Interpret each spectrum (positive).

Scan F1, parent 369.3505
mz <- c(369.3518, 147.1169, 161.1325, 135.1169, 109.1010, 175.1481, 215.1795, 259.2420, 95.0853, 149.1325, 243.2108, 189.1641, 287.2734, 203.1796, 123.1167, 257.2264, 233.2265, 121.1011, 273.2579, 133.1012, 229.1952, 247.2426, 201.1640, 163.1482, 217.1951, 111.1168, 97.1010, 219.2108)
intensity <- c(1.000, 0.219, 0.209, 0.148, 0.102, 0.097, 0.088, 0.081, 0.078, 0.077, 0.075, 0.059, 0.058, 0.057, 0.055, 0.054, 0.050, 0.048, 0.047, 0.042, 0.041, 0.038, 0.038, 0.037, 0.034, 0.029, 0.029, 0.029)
ann <- c("C27H45+ precursor", "C11H15+", "C12H17+", "C10H15+", "C8H13+", "C13H19+", "C16H23+", "C19H31+", "C7H11+", "C11H17+", "C18H27+", "C14H21+", "C21H35+ loss of C6H10", "C15H23+", "C9H15+", "C19H29+", "C17H29+", "C9H13+", "C20H33+ loss of C7H12", "C10H13+", "C17H25+", "C18H31+", "C15H21+", "C12H19+", "C16H25+", "C8H15+", "C7H13+", "C16H27+")
Ion formula C27H45+; adduct and structure open. Likely class: Steroids and steroid derivatives. RT 28.2 min.

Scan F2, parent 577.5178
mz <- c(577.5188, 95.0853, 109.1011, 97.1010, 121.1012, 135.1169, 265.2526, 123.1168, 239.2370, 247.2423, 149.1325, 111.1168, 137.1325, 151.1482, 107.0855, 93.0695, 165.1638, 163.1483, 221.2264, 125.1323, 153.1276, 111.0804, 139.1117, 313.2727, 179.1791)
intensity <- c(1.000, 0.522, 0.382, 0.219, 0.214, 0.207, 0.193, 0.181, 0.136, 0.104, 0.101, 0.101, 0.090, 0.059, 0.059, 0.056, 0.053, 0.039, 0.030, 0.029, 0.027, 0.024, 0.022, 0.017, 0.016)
ann <- c("C37H69O4+ precursor", "C7H11+", "C8H13+", "C7H13+", "C9H13+", "C10H15+", "C18H33O+", "C9H15+", "C16H31O+", "C18H31+", "C11H17+", "C8H15+", "C10H17+", "C11H19+", "C8H11+", "C7H9+", "C12H21+", "C12H19+", "C16H29+", "C9H17+", "C10H17O+", "C7H11O+", "C9H15O+", NA, NA)
Ion formula C37H69O4+; adduct and structure open. RT 28.2 min.

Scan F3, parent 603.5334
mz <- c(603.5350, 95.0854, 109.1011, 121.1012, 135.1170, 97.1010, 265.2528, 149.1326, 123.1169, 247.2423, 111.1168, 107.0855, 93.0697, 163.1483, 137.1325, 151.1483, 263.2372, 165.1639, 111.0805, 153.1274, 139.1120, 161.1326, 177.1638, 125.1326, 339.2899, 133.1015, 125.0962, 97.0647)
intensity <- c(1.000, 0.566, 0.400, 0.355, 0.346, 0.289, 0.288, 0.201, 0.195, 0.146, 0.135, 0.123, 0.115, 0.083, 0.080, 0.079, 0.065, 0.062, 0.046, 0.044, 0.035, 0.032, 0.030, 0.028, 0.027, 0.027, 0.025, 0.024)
ann <- c("C39H71O4+ precursor", "C7H11+", "C8H13+", "C9H13+", "C10H15+", "C7H13+", "C18H33O+", "C11H17+", "C9H15+", "C18H31+", "C8H15+", "C8H11+", "C7H9+", "C12H19+", "C10H17+", "C11H19+", "C18H31O+", "C12H21+", "C7H11O+", "C10H17O+", "C9H15O+", "C12H17+", "C13H21+", "C9H17+", "C21H39O3+", "C10H13+", "C8H13O+", "C6H9O+")
Ion formula C39H71O4+; adduct and structure open. Likely class: Glycerolipids. RT 28.2 min.

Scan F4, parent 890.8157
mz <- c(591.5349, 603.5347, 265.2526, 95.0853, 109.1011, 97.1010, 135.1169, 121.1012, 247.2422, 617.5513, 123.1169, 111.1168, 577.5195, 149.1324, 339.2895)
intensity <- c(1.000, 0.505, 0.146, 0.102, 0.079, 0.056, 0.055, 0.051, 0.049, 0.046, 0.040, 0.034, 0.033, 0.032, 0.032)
ann <- c("C38H71O4+", "C39H71O4+", "C18H33O+", "C7H11+", "C8H13+", "C7H13+", "C10H15+", "C9H13+", "C18H31+", "C40H73O4+", NA, NA, NA, NA, NA)
Level 3: TG 53:2 | C56H104O6 | [M+NH4]+. Sum composition; the individual chains are not resolved. RT 28.2 min.

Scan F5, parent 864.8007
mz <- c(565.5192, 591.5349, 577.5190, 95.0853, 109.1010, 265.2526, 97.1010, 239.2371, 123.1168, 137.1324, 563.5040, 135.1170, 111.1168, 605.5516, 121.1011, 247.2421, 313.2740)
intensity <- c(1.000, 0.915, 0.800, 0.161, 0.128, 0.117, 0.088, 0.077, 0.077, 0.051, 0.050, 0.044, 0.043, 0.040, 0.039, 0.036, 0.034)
ann <- c("C36H69O4+", "C38H71O4+", "C37H69O4+", "C7H11+", "C8H13+", "C18H33O+", "C7H13+", "C16H31O+", "C9H15+", "C10H17+", "C36H67O4+", "C10H15+", "C8H15+", NA, NA, NA, NA)
Lipid: TG 51:1 (C54H102O6, [M+NH4]+). RT 28.2 min.

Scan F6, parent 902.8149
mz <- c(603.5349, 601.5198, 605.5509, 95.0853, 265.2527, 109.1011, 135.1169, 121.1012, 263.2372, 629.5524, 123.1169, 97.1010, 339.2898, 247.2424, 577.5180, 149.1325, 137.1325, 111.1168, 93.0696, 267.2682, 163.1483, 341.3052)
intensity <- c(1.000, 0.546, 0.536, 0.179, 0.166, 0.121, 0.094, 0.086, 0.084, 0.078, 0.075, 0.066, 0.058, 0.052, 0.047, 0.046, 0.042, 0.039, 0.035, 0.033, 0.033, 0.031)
ann <- c("C39H71O4+", "C39H69O4+", "C39H73O4+", "C7H11+", "C18H33O+", "C8H13+", "C10H15+", "C9H13+", "C18H31O+", "C41H73O4+", "C9H15+", "C7H13+", "C21H39O3+", "C18H31+", "C37H69O4+", "C11H17+", "C10H17+", NA, NA, NA, NA, NA)
[M+NH4]+ of TG 54:3, C57H104O6 (rule-based lipid annotation). RT 28.2 min.

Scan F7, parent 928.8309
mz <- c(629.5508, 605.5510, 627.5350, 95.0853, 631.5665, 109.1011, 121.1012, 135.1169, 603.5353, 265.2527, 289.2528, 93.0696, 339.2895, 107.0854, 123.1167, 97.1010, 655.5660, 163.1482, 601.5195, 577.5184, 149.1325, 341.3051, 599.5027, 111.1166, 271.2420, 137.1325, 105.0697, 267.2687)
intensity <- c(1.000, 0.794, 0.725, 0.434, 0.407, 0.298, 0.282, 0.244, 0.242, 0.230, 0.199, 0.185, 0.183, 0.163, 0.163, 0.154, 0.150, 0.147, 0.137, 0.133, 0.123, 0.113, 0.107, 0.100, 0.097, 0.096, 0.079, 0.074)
ann <- c("C41H73O4+", "C39H73O4+", "C41H71O4+", "C7H11+", "C41H75O4+", "C8H13+", "C9H13+", "C10H15+", "C39H71O4+", "C18H33O+", "C20H33O+", "C7H9+", "C21H39O3+", "C8H11+", "C9H15+", "C7H13+", "C43H75O4+", "C12H19+", "C39H69O4+", "C37H69O4+", "C11H17+", "C21H41O3+", "C39H67O4+", "C8H15+", "C20H31+", "C10H17+", "C8H9+", "C18H35O+")
Level 3: TG 56:4 | C59H106O6 | [M+NH4]+. RT 28.3 min.

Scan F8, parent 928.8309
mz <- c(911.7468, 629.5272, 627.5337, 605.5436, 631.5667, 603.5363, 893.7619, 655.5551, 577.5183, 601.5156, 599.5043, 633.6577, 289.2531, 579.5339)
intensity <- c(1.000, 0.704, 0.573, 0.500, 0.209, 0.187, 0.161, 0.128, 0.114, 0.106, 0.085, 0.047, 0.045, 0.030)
ann <- c(NA, NA, "C41H71O4+", NA, "C41H75O4+", "C39H71O4+", NA, "C42H73NO4+•", "C37H69O4+", NA, "C39H67O4+", NA, "C20H33O+", NA)
Lipid: TG 56:4 (C59H106O6, [M+NH4]+). RT 28.3 min.

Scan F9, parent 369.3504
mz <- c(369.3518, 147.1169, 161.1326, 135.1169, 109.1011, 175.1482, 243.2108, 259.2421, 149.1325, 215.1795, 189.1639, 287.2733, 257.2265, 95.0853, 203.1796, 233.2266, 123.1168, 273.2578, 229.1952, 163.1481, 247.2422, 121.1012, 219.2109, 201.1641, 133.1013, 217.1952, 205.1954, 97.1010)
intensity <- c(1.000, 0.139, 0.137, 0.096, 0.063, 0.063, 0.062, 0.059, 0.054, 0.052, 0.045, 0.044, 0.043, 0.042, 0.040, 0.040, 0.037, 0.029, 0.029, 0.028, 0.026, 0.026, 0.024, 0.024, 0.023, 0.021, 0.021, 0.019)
ann <- c("C27H45+ precursor", "C11H15+", "C12H17+", "C10H15+", "C8H13+", "C13H19+", "C18H27+", "C19H31+", "C11H17+", "C16H23+", "C14H21+", "C21H35+ loss of C6H10", "C19H29+", "C7H11+", "C15H23+", "C17H29+", "C9H15+", "C20H33+ loss of C7H12", "C17H25+", "C12H19+", "C18H31+", "C9H13+", "C16H27+", "C15H21+", "C10H13+", "C16H25+", "C15H25+", "C7H13+")
Ion formula C27H45+; adduct and structure open. RT 28.3 min.

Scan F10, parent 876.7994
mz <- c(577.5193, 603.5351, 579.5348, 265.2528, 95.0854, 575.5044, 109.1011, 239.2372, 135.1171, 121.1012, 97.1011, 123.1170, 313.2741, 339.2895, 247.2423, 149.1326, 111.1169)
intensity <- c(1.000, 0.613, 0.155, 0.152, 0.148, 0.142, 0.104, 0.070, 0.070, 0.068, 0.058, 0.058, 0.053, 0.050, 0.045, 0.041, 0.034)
ann <- c("C37H69O4+", "C39H71O4+", "C37H71O4+", "C18H33O+", "C7H11+", "C37H67O4+", "C8H13+", "C16H31O+", "C10H15+", "C9H13+", "C7H13+", "C9H15+", "C19H37O3+", "C21H39O3+", "C18H31+", "C11H17+", NA)
Lipid: TG 52:2 (C55H102O6, [M+NH4]+). Sum composition; the individual chains are not resolved. RT 28.3 min.

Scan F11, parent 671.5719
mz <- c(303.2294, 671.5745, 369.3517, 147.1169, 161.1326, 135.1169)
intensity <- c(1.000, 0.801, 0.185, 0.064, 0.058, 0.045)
ann <- c("C18H32NaO2+", "C45H76NaO2+ precursor", "C27H45+", NA, "C12H17+", NA)
[M+Na]+ of C45H76O2. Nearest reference: CE 18:2; the fit is partial. RT 28.3 min.

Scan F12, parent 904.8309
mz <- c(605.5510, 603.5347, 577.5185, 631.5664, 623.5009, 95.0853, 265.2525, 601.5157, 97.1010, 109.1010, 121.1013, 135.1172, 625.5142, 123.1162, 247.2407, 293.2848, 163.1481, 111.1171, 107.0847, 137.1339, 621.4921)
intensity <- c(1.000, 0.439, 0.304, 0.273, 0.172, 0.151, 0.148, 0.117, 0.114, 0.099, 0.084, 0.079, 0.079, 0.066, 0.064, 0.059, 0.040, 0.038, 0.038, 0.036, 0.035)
ann <- c("C39H73O4+", "C39H71O4+", "C37H69O4+", "C41H75O4+", NA, "C7H11+", "C18H33O+", NA, "C7H13+", "C8H13+", "C9H13+", "C10H15+", NA, "C9H15+", NA, "C20H37O+", "C12H19+", NA, NA, NA, NA)
[M+NH4]+ of TG 54:2, C57H106O6 (rule-based lipid annotation). Sum composition; the individual chains are not resolved. RT 28.5 min.

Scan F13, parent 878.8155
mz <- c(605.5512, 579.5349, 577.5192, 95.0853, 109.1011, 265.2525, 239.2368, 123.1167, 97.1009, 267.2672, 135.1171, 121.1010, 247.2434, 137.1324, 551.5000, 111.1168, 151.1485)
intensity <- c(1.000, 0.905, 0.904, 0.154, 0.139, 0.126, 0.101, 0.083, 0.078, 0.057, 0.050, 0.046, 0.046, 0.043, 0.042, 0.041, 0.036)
ann <- c("C39H73O4+", "C37H71O4+", "C37H69O4+", "C7H11+", "C8H13+", "C18H33O+", "C16H31O+", "C9H15+", "C7H13+", "C18H35O+", "C10H15+", "C9H13+", NA, "C10H17+", NA, "C8H15+", NA)
Lipid: TG 52:1 (C55H104O6, [M+NH4]+). Sum composition; the individual chains are not resolved. RT 28.5 min.

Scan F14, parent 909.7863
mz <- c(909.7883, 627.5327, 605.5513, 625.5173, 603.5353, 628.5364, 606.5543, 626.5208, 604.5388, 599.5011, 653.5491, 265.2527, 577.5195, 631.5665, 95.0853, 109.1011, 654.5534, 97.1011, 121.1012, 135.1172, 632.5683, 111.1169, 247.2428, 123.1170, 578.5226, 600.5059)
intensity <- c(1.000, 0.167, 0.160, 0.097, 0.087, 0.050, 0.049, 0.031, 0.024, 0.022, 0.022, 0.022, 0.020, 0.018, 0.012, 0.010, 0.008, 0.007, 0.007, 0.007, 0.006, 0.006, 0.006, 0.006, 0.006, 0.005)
ann <- c("C57H106NaO6+ precursor", NA, "C39H73O4+", "C39H70NaO4+", "C39H71O4+", NA, NA, NA, NA, NA, "C41H74NaO4+", "C18H33O+", "C37H69O4+", NA, "C7H11+", "C8H13+", NA, "C7H13+", "C9H13+", NA, NA, NA, NA, NA, NA, NA)
Likely formula C57H106O6 ([M+Na]+, ion C57H106NaO6+). RT 28.5 min.

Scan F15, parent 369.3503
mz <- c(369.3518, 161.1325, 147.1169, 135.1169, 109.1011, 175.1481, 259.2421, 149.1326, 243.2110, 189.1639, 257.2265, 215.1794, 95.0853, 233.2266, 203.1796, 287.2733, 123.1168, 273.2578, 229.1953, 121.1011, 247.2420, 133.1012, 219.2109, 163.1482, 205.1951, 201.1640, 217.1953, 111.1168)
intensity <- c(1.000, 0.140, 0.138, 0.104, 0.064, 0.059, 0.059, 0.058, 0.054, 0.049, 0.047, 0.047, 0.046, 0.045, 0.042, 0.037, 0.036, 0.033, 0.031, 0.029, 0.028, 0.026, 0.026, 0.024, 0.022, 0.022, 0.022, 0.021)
ann <- c("C27H45+ precursor", "C12H17+", "C11H15+", "C10H15+", "C8H13+", "C13H19+", "C19H31+", "C11H17+", "C18H27+", "C14H21+", "C19H29+", "C16H23+", "C7H11+", "C17H29+", "C15H23+", "C21H35+ loss of C6H10", "C9H15+", "C20H33+ loss of C7H12", "C17H25+", "C9H13+", "C18H31+", "C10H13+", "C16H27+", "C12H19+", "C15H25+", "C15H21+", "C16H25+", "C8H15+")
Ion formula C27H45+; adduct and structure open. RT 28.6 min.

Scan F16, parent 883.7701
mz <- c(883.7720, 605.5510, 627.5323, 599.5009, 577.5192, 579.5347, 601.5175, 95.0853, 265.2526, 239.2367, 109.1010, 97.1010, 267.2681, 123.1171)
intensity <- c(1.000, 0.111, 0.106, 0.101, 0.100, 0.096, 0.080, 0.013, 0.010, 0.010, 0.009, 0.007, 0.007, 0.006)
ann <- c("C55H104NaO6+ precursor", "C39H73O4+", "C39H72NaO4+", "C37H68NaO4+", NA, NA, NA, "C7H11+", "C18H33O+", "C16H31O+", "C8H13+", "C7H13+", "C18H35O+", "C9H15+")
Likely formula C55H104O6 ([M+Na]+, ion C55H104NaO6+). RT 28.6 min.

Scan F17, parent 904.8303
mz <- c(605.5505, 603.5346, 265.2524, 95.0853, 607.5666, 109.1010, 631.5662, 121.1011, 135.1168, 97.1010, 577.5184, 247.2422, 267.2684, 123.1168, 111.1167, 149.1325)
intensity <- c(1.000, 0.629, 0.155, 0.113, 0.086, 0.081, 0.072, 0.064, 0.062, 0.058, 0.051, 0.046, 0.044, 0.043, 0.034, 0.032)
ann <- c("C39H73O4+", "C39H71O4+", "C18H33O+", "C7H11+", "C39H75O4+", "C8H13+", "C41H75O4+", "C9H13+", "C10H15+", "C7H13+", "C37H69O4+", "C18H31+", "C18H35O+", "C9H15+", NA, NA)
Level 3: TG 54:2 | C57H106O6 | [M+NH4]+. RT 28.6 min.

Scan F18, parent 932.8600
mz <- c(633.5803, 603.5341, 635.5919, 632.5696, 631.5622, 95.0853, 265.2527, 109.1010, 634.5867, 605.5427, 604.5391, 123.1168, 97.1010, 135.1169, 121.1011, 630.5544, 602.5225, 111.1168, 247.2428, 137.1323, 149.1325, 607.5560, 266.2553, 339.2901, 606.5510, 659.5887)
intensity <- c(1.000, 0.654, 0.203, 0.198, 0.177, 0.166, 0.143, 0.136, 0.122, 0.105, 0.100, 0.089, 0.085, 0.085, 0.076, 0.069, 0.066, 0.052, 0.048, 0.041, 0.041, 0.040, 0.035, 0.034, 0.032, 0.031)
ann <- c("C41H77O4+", "C39H71O4+", NA, NA, NA, "C7H11+", "C18H33O+", "C8H13+", NA, NA, NA, "C9H15+", "C7H13+", "C10H15+", "C9H13+", NA, NA, "C8H15+", "C18H31+", "C10H17+", "C11H17+", NA, NA, NA, NA, NA)
Lipid: TG 56:2 (C59H110O6, [M+NH4]+). Sum composition; the individual chains are not resolved. RT 28.6 min.

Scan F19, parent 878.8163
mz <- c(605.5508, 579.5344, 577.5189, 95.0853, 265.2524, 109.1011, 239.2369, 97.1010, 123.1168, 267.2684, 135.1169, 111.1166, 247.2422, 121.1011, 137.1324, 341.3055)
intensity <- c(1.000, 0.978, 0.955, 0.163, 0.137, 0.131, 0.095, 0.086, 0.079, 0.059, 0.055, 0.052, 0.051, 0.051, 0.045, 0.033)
ann <- c("C39H73O4+", "C37H71O4+", "C37H69O4+", "C7H11+", "C18H33O+", "C8H13+", "C16H31O+", "C7H13+", "C9H15+", "C18H35O+", "C10H15+", "C8H15+", "C18H31+", "C9H13+", "C10H17+", NA)
[M+NH4]+ of TG 52:1, C55H104O6 (rule-based lipid annotation). Only the total of carbons and double bonds is known. RT 28.7 min.

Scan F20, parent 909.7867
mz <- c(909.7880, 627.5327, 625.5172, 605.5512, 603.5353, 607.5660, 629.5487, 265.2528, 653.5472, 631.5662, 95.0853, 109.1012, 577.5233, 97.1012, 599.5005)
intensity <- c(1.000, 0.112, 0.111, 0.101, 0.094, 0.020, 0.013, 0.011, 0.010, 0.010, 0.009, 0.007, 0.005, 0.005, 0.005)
ann <- c("C57H106NaO6+ precursor", NA, "C39H70NaO4+", "C39H73O4+", "C39H71O4+", NA, NA, "C18H33O+", "C41H74NaO4+", NA, "C7H11+", "C8H13+", NA, "C7H13+", NA)
Likely formula C57H106O6 ([M+Na]+, ion C57H106NaO6+). Likely class: Glycerolipids. RT 28.7 min.

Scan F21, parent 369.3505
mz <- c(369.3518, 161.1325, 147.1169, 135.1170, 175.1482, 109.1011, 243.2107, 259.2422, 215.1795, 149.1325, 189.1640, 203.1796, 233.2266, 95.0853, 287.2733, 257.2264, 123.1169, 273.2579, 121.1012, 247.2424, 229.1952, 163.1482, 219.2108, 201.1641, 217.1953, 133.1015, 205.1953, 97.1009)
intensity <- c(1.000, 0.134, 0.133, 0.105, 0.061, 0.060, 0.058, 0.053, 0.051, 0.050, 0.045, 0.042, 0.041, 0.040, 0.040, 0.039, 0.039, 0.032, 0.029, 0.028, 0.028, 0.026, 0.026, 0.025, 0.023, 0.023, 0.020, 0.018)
ann <- c("C27H45+ precursor", "C12H17+", "C11H15+", "C10H15+", "C13H19+", "C8H13+", "C18H27+", "C19H31+", "C16H23+", "C11H17+", "C14H21+", "C15H23+", "C17H29+", "C7H11+", "C21H35+ loss of C6H10", "C19H29+", "C9H15+", "C20H33+ loss of C7H12", "C9H13+", "C18H31+", "C17H25+", "C12H19+", "C16H27+", "C15H21+", "C16H25+", "C10H13+", "C15H25+", "C7H13+")
Ion formula C27H45+; adduct and structure open. RT 28.7 min.

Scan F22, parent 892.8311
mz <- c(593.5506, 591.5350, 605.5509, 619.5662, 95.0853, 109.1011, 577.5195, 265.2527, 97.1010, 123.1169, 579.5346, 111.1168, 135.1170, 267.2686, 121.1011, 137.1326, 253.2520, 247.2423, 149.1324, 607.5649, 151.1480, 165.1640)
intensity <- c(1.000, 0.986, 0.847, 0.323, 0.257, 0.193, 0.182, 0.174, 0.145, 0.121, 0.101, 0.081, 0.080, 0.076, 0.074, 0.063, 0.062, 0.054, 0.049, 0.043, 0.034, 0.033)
ann <- c("C38H73O4+", "C38H71O4+", "C39H73O4+", "C40H75O4+", "C7H11+", "C8H13+", "C37H69O4+", "C18H33O+", "C7H13+", "C9H15+", "C37H71O4+", "C8H15+", "C10H15+", "C18H35O+", "C9H13+", "C10H17+", "C17H33O+", "C18H31+", "C11H17+", "C39H75O4+", NA, NA)
Lipid: TG 53:1 (C56H106O6, [M+NH4]+). RT 28.9 min.

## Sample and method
Species: Homo sapiens
Mass spectrometer: LTQ Velos ETD
Study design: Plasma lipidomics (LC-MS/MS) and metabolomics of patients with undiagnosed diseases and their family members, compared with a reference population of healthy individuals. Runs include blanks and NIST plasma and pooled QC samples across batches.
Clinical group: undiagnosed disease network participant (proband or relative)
Material: blood plasma
Method: LC-MS/MS lipidomics, positive mode
Project: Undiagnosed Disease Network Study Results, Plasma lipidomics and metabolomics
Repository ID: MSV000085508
